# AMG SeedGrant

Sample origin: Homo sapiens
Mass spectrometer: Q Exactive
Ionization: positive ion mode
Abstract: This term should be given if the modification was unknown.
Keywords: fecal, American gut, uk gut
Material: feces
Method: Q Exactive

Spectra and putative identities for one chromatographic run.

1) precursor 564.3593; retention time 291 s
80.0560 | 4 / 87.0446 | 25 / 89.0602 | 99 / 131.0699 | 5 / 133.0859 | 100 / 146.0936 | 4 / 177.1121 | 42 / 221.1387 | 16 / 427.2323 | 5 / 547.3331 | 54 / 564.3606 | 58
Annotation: Tentative: dodecaethylene glycol (C24H50O13, [M+NH4]+), OCCOCCOCCOCCOCCOCCOCCOCCOCCOCCOCCOCCO, or a close isomer.
Fragment ions: 87.0446: C4H7O2+; 89.0602: C4H9O2+; 131.0699: C6H11O3+; 133.0859: C6H13O3+; 177.1121: C8H17O4+; 221.1387: C10H21O5+; 547.3331: C24H51O13+ (loss of NH3); 564.3606: precursor

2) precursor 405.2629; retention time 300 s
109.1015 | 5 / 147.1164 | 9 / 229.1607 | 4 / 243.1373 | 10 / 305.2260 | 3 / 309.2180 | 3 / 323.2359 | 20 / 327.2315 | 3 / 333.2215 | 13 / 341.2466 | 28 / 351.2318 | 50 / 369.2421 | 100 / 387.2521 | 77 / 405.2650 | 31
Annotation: C24H36O5, [M+H]+: 3a-7,12-diketo-cholanic-acid or an isomer (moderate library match). CC(CCC(=O)O)C1CCC2C3C(=O)CC4CC(O)CCC4(C)C3CC(=O)C12C The spectrum does not separate it from CC(CCC(=O)O)C1CCC2C3C(=O)C(=O)C4CC(O)CCC4(C)C3CCC12C.
Fragment ions: 243.1373: C16H19O2+ (loss of C8H18O3); 305.2260: C23H29+ (loss of CH8O5); 323.2359: C23H31O+ (loss of CH6O4); 333.2215: C24H29O+ (loss of H8O4); 341.2466: C23H33O2+ (loss of CH2O2 + H2O); 351.2318: C24H31O2+ (loss of 3 H2O); 369.2421: C24H33O3+ (loss of 2 H2O); 387.2521: C24H35O4+ (loss of H2O); 405.2650: precursor

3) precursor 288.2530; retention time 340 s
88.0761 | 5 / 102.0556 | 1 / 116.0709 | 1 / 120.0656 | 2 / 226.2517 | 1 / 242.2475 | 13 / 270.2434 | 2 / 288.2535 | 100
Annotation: C16H33NO3, [M+H]+: CC(O)C(NCCCCCCCCCCCC)C(=O)O or an isomer (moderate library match). Chain isomers are possible.
Fragment ions: 88.0761: C4H10NO+; 102.0556: C4H8NO2+ (loss of C12H26O); 116.0709: C5H10NO2+ (loss of C11H24O); 120.0656: C4H10NO3+ (loss of C12H24); 242.2475: C15H32NO+ (loss of CH2O2); 270.2434: C16H32NO2+ (loss of H2O); 288.2535: precursor

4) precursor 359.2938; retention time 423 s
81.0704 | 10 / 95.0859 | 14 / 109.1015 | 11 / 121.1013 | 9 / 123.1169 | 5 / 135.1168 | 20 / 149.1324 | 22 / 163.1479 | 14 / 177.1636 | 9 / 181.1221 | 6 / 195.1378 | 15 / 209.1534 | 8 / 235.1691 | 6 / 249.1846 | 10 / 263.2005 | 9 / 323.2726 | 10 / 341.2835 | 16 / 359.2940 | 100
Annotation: Level 2: Lithocholic acid | C24H40O3 | [M+H-H2O]+ | CC(CCC(=O)O)C1CCC2C3CCC4CC(O)CCC4(C)C3CCC12C.
Fragment ions: 81.0704: C6H9+; 95.0859: C7H11+; 109.1015: C8H13+; 121.1013: C9H13+; 123.1169: C9H15+; 135.1168: C10H15+; 149.1324: C11H17+; 163.1479: C12H19+ (loss of C12H20O2); 177.1636: C13H21+ (loss of C11H18O2); 181.1221: C11H17O2+ (loss of C13H22); 195.1378: C12H19O2+ (loss of C12H20); 209.1534: C13H21O2+ (loss of C11H18); 235.1691: C15H23O2+ (loss of C9H16); 249.1846: C16H25O2+ (loss of C8H14); 263.2005: C17H27O2+ (loss of C7H12); 323.2726: C24H35+ (loss of 2 H2O); 341.2835: C24H37O+ (loss of H2O); 359.2940: precursor

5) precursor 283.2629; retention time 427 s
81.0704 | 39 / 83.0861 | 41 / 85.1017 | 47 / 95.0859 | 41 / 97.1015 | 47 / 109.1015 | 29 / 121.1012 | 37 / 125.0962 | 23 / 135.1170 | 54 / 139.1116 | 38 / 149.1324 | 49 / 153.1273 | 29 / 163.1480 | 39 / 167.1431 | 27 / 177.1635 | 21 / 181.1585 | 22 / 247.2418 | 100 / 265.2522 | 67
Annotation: [M+H]+ of C18H34O2. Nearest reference: FA 18:1; the fit is partial.
Fragment ions: 95.0859: C7H11+ (loss of C11H24O2); 97.1015: C7H13+ (loss of C11H22O2); 109.1015: C8H13+ (loss of C10H22O2); 121.1012: C9H13+ (loss of C9H22O2); 125.0962: C8H13O+ (loss of C10H22O); 135.1170: C10H15+ (loss of C8H20O2); 139.1116: C9H15O+ (loss of C9H20O); 149.1324: C11H17+ (loss of C7H18O2); 153.1273: C10H17O+ (loss of C8H18O); 167.1431: C11H19O+ (loss of C7H16O); 181.1585: C12H21O+ (loss of C6H14O); 247.2418: C18H31+ (loss of 2 H2O); 265.2522: C18H33O+ (loss of H2O)

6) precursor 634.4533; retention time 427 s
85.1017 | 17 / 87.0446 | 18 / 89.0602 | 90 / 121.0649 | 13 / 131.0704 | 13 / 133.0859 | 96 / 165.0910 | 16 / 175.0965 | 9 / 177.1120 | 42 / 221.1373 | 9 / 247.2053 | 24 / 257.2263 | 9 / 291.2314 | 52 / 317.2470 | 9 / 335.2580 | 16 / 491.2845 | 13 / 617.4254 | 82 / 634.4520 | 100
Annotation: Formula C33H60O10, ion [M+NH4]+. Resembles Nonoxynol-9 (CCCCCCCCCc1ccc(OCCOCCOCCOCCOCCOCCOCCOCCOCCO)cc1) but not peak for peak; possibly an isomer.
Fragment ions: 85.1017: C6H13+; 87.0446: C4H7O2+; 89.0602: C4H9O2+; 121.0649: C8H9O+; 131.0704: C6H11O3+; 133.0859: C6H13O3+; 165.0910: C10H13O2+; 175.0965: C8H15O4+; 177.1120: C8H17O4+; 221.1373: C10H21O5+; 247.2053: C17H27O+; 291.2314: C19H31O2+; 335.2580: C21H35O3+; 491.2845: C24H43O10+ (loss of C9H21N); 617.4254: C33H61O10+ (loss of NH3); 634.4520: precursor

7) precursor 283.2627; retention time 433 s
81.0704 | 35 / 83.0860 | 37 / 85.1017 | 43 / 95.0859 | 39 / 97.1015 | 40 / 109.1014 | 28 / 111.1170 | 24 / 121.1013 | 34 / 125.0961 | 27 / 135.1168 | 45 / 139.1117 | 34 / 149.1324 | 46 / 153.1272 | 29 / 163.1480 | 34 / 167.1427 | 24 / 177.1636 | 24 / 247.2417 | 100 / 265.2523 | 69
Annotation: C18H34O2, seen as [M+H]+: FA 18:1.
Fragment ions: 95.0859: C7H11+ (loss of C11H24O2); 97.1015: C7H13+ (loss of C11H22O2); 109.1014: C8H13+ (loss of C10H22O2); 111.1170: C8H15+ (loss of C10H20O2); 121.1013: C9H13+ (loss of C9H22O2); 125.0961: C8H13O+ (loss of C10H22O); 135.1168: C10H15+ (loss of C8H20O2); 139.1117: C9H15O+ (loss of C9H20O); 149.1324: C11H17+ (loss of C7H18O2); 153.1272: C10H17O+ (loss of C8H18O); 167.1427: C11H19O+ (loss of C7H16O); 247.2417: C18H31+ (loss of 2 H2O); 265.2523: C18H33O+ (loss of H2O)

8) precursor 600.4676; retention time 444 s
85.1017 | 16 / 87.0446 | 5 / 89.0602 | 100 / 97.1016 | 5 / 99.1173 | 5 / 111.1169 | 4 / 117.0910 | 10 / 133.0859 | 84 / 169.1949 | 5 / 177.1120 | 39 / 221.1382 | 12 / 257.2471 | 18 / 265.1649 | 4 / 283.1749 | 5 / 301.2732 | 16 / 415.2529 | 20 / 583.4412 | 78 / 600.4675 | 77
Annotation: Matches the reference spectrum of Polidocanol. Formula C30H62O10, ion [M+NH4]+, structure CCCCCCCCCCCCOCCOCCOCCOCCOCCOCCOCCOCCOCCO. The spectrum does not place double bonds or branches.
Fragment ions: 85.1017: C6H13+; 87.0446: C4H7O2+; 89.0602: C4H9O2+; 97.1016: C7H13+; 99.1173: C7H15+; 111.1169: C8H15+; 117.0910: C6H13O2+; 133.0859: C6H13O3+; 169.1949: C12H25+; 177.1120: C8H17O4+; 221.1382: C10H21O5+; 257.2471: C16H33O2+; 265.1649: C12H25O6+; 283.1749: C12H27O7+; 301.2732: C18H37O3+; 415.2529: C18H39O10+ (loss of C12H27N); 583.4412: C30H63O10+ (loss of NH3); 600.4675: precursor

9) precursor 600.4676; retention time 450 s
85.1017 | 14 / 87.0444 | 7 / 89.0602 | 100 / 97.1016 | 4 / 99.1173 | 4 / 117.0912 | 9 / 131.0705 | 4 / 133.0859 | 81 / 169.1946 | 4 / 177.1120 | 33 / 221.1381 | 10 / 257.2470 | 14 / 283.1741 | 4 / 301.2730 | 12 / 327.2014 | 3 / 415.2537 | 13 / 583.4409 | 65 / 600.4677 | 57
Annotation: Polidocanol, C30H62O10, [M+NH4]+, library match (level 2). SMILES CCCCCCCCCCCCOCCOCCOCCOCCOCCOCCOCCOCCOCCO Branching and double-bond position are not determined by this spectrum.
Fragment ions: 85.1017: C6H13+; 87.0444: C4H7O2+; 89.0602: C4H9O2+; 97.1016: C7H13+; 99.1173: C7H15+; 117.0912: C6H13O2+; 131.0705: C6H11O3+; 133.0859: C6H13O3+; 169.1946: C12H25+; 177.1120: C8H17O4+; 221.1381: C10H21O5+; 257.2470: C16H33O2+; 283.1741: C12H27O7+; 301.2730: C18H37O3+; 327.2014: C14H31O8+; 415.2537: C18H39O10+ (loss of C12H27N); 583.4409: C30H63O10+ (loss of NH3); 600.4677: precursor

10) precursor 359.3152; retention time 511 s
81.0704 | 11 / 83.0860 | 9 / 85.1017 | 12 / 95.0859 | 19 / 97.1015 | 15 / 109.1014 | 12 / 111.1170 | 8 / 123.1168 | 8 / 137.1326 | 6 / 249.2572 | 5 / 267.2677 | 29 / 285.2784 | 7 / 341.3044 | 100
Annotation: [M+H]+ of C21H42O4. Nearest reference: MG 18:0; the fit is partial.
Fragment ions: 81.0704: C6H9+; 83.0860: C6H11+; 85.1017: C6H13+; 95.0859: C7H11+; 97.1015: C7H13+; 109.1014: C8H13+; 111.1170: C8H15+; 123.1168: C9H15+; 137.1326: C10H17+; 249.2572: C18H33+ (loss of C3H10O4); 267.2677: C18H35O+ (loss of C3H8O3); 285.2784: C18H37O2+ (loss of C3H6O2); 341.3044: C21H41O3+ (loss of H2O)

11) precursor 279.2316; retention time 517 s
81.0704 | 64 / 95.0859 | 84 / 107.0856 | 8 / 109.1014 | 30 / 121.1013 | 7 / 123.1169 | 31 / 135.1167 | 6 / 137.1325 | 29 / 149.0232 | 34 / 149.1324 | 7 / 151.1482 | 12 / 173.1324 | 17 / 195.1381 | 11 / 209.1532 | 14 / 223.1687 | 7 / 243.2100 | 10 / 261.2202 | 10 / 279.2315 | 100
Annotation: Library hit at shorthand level: FA 18:3 | C18H30O2 | [M+H]+.
Fragment ions: 81.0704: C6H9+ (loss of C12H22O2); 95.0859: C7H11+ (loss of C11H20O2); 107.0856: C8H11+ (loss of C10H20O2); 109.1014: C8H13+ (loss of C10H18O2); 121.1013: C9H13+ (loss of C9H18O2); 123.1169: C9H15+ (loss of C9H16O2); 135.1167: C10H15+ (loss of C8H16O2); 137.1325: C10H17+ (loss of C8H14O2); 149.1324: C11H17+ (loss of C7H14O2); 151.1482: C11H19+ (loss of C7H12O2); 195.1381: C12H19O2+ (loss of C6H12); 209.1532: C13H21O2+ (loss of C5H10); 223.1687: C14H23O2+ (loss of C4H8); 261.2202: C18H29O+ (loss of H2O); 279.2315: precursor

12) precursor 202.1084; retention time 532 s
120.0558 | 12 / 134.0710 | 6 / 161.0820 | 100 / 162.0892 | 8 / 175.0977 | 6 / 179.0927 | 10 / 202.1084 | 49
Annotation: [M+H-H2O]+ of Zeatin (C10H13N5O); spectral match. CC(=CCNc1ncnc2[nH]cnc12)CO.
Fragment ions: 120.0558: C6H6N3+ (loss of C4H6N2); 134.0710: C7H8N3+ (loss of C3H4N2); 161.0820: C8H9N4+ (loss of C2H3N); 202.1084: precursor

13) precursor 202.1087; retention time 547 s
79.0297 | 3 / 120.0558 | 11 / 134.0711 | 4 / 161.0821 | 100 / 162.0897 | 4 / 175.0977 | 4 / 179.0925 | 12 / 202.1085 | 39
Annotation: Putatively Zeatin (C10H13N5O, [M+H-H2O]+): CC(=CCNc1ncnc2[nH]cnc12)CO No standard was run, so an isomer is possible.
Fragment ions: 79.0297: C4H3N2+ (loss of C6H9N3); 120.0558: C6H6N3+ (loss of C4H6N2); 134.0711: C7H8N3+ (loss of C3H4N2); 161.0821: C8H9N4+ (loss of C2H3N); 202.1085: precursor

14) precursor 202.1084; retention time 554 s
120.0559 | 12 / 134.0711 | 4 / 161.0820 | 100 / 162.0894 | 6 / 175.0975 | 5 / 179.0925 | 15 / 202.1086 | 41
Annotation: [M+H-H2O]+, C10H13N5O, CC(=CCNc1ncnc2[nH]cnc12)CO, Zeatin [level 2].
Fragment ions: 120.0559: C6H6N3+ (loss of C4H6N2); 134.0711: C7H8N3+ (loss of C3H4N2); 161.0820: C8H9N4+ (loss of C2H3N); 202.1086: precursor

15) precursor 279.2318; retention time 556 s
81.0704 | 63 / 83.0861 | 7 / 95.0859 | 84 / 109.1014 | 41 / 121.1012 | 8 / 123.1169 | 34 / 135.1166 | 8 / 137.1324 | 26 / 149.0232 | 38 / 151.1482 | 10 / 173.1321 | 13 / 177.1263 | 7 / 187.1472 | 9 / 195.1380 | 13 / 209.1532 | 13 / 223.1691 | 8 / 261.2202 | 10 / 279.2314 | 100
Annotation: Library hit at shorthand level: FA 18:3 | C18H30O2 | [M+H]+. Double-bond position and branching are not determined.
Fragment ions: 81.0704: C6H9+ (loss of C12H22O2); 83.0861: C6H11+ (loss of C12H20O2); 95.0859: C7H11+ (loss of C11H20O2); 109.1014: C8H13+ (loss of C10H18O2); 121.1012: C9H13+ (loss of C9H18O2); 123.1169: C9H15+ (loss of C9H16O2); 135.1166: C10H15+ (loss of C8H16O2); 137.1324: C10H17+ (loss of C8H14O2); 151.1482: C11H19+ (loss of C7H12O2); 195.1380: C12H19O2+ (loss of C6H12); 209.1532: C13H21O2+ (loss of C5H10); 223.1691: C14H23O2+ (loss of C4H8); 261.2202: C18H29O+ (loss of H2O); 279.2314: precursor

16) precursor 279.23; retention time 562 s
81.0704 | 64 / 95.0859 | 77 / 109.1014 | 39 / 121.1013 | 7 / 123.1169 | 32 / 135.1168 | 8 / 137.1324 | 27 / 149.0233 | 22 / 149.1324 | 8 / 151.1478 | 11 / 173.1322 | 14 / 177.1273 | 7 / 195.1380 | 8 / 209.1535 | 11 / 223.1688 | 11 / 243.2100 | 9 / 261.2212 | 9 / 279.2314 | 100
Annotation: Lipid FA 18:3 (C18H30O2, [M+H]+), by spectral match.
Fragment ions: 81.0704: C6H9+ (loss of C12H22O2); 95.0859: C7H11+ (loss of C11H20O2); 109.1014: C8H13+ (loss of C10H18O2); 121.1013: C9H13+ (loss of C9H18O2); 123.1169: C9H15+ (loss of C9H16O2); 135.1168: C10H15+ (loss of C8H16O2); 137.1324: C10H17+ (loss of C8H14O2); 149.1324: C11H17+ (loss of C7H14O2); 151.1478: C11H19+ (loss of C7H12O2); 177.1273: C12H17O+ (loss of C6H14O); 195.1380: C12H19O2+ (loss of C6H12); 209.1535: C13H21O2+ (loss of C5H10); 223.1688: C14H23O2+ (loss of C4H8); 261.2212: C18H29O+ (loss of H2O); 279.2314: precursor

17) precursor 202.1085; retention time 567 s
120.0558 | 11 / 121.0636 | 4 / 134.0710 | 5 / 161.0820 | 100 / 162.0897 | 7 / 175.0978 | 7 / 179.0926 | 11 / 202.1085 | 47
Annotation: Zeatin, C10H13N5O, [M+H-H2O]+, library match (level 2). SMILES C(O)C(C)=CCNc1ncnc2[nH]cnc12.
Fragment ions: 120.0558: C6H6N3+ (loss of C4H6N2); 134.0710: C7H8N3+ (loss of C3H4N2); 161.0820: C8H9N4+ (loss of C2H3N); 202.1085: precursor

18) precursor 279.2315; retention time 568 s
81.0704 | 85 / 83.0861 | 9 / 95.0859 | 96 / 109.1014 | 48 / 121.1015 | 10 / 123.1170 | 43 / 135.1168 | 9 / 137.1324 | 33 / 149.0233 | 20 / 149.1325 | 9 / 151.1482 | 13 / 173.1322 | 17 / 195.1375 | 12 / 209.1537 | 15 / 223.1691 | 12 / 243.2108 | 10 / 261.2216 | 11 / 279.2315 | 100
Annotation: Lipid FA 18:3 (C18H30O2, [M+H]+), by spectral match.
Fragment ions: 81.0704: C6H9+ (loss of C12H22O2); 83.0861: C6H11+ (loss of C12H20O2); 95.0859: C7H11+ (loss of C11H20O2); 109.1014: C8H13+ (loss of C10H18O2); 121.1015: C9H13+ (loss of C9H18O2); 123.1170: C9H15+ (loss of C9H16O2); 135.1168: C10H15+ (loss of C8H16O2); 137.1324: C10H17+ (loss of C8H14O2); 149.1325: C11H17+ (loss of C7H14O2); 151.1482: C11H19+ (loss of C7H12O2); 195.1375: C12H19O2+ (loss of C6H12); 209.1537: C13H21O2+ (loss of C5H10); 223.1691: C14H23O2+ (loss of C4H8); 261.2216: C18H29O+ (loss of H2O); 279.2315: precursor

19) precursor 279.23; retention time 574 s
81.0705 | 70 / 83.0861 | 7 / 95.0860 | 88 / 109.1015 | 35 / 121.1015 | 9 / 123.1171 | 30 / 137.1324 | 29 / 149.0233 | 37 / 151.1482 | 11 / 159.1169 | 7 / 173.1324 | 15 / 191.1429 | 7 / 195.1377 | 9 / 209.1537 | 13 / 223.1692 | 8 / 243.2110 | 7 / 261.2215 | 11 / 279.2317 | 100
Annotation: [M+H]+ of FA 18:3, C18H30O2; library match, given at the level the spectrum supports.
Fragment ions: 81.0705: C6H9+ (loss of C12H22O2); 83.0861: C6H11+ (loss of C12H20O2); 95.0860: C7H11+ (loss of C11H20O2); 109.1015: C8H13+ (loss of C10H18O2); 121.1015: C9H13+ (loss of C9H18O2); 123.1171: C9H15+ (loss of C9H16O2); 137.1324: C10H17+ (loss of C8H14O2); 151.1482: C11H19+ (loss of C7H12O2); 191.1429: C13H19O+ (loss of C5H12O); 195.1377: C12H19O2+ (loss of C6H12); 209.1537: C13H21O2+ (loss of C5H10); 223.1692: C14H23O2+ (loss of C4H8); 261.2215: C18H29O+ (loss of H2O); 279.2317: precursor

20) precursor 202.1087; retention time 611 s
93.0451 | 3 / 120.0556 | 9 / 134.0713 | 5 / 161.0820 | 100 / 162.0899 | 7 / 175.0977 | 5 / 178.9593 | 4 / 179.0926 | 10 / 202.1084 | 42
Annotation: [M+H-H2O]+, C10H13N5O, CC(=CCNc1ncnc2[nH]cnc12)CO, Zeatin [level 2].
Fragment ions: 120.0556: C6H6N3+ (loss of C4H6N2); 134.0713: C7H8N3+ (loss of C3H4N2); 161.0820: C8H9N4+ (loss of C2H3N); 202.1084: precursor

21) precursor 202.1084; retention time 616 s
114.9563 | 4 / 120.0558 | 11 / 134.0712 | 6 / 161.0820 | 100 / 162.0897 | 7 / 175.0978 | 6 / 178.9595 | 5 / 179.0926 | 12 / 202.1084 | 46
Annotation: Level 2: Zeatin | C10H13N5O | [M+H-H2O]+ | CC(=CCNc1ncnc2[nH]cnc12)CO.
Fragment ions: 120.0558: C6H6N3+ (loss of C4H6N2); 134.0712: C7H8N3+ (loss of C3H4N2); 161.0820: C8H9N4+ (loss of C2H3N); 202.1084: precursor

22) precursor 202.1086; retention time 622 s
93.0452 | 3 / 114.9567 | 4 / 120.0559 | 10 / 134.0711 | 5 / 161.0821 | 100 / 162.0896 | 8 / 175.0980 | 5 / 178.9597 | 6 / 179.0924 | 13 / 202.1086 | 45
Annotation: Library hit: Zeatin; C10H13N5O; [M+H-H2O]+; CC(=CCNc1ncnc2[nH]cnc12)CO.
Fragment ions: 120.0559: C6H6N3+ (loss of C4H6N2); 134.0711: C7H8N3+ (loss of C3H4N2); 161.0821: C8H9N4+ (loss of C2H3N); 202.1086: precursor

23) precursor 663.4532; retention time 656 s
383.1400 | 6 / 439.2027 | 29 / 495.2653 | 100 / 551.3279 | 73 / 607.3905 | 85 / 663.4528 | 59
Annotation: Neutral formula C42H63O4P ([M+H]+); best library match Tris(2,4-di-tert-butylphenyl)phosphate, SMILES CC(C)(C)c1ccc(OP(=O)(Oc2ccc(C(C)(C)C)cc2C(C)(C)C)Oc2ccc(C(C)(C)C)cc2C(C)(C)C)c(C(C)(C)C)c1.
Fragment ions: 383.1400: C22H24O4P+; 439.2027: C26H32O4P+; 495.2653: C30H40O4P+ (loss of C12H24); 551.3279: C34H48O4P+ (loss of C8H16); 607.3905: C38H56O4P+ (loss of C4H8); 663.4528: precursor
